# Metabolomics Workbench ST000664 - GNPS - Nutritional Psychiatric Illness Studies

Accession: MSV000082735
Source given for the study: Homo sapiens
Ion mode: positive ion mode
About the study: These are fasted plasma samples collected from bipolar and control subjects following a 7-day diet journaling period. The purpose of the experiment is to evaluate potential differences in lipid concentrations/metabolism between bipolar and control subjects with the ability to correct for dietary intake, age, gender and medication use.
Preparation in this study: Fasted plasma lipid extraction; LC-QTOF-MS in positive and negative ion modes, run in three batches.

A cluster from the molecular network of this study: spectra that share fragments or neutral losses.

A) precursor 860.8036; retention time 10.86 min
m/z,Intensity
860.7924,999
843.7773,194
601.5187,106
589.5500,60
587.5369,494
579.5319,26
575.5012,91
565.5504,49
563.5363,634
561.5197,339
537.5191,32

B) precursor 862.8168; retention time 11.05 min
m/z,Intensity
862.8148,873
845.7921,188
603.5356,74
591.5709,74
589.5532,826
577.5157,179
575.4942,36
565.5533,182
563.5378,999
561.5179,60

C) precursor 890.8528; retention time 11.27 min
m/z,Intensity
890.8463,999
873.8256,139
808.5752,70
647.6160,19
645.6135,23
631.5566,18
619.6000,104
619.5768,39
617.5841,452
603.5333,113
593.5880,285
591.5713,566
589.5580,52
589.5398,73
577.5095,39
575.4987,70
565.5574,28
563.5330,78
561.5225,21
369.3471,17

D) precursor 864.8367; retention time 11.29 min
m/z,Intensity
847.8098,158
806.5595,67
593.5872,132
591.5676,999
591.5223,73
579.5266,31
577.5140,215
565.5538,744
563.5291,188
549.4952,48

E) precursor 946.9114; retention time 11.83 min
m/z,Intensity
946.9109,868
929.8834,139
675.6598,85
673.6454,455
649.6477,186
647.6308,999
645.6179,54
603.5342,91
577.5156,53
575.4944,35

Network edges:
E - B: 84.0947 (+C6H12)
E - C: 56.0587 (+C4H8)
B - A: 2.0132 (+H2)
D - B: 2.0200 (+H2)

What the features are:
E: Tentative composition C61H120NO5+.
B: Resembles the [M+NH4]+ spectrum of TG 56:2 (m/z 932.8641); the precursor differs by -C4H6O. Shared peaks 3, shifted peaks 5. That gives C55H104O5 ([M+NH4]+). The scaffold is a hypothesis.
C: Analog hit: TG 56:2 | [M+NH4]+ | delta -42.0106 | -C2H2O. 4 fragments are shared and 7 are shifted. Ion C57H112NO5+, neutral C57H108O5. Treat the relationship as a lead only.
A: Lipid TG O-52:3 (C55H102O5, [M+NH4]+), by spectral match. (ether triacylglycerol)
D: Tentative composition C55H110NO5+.
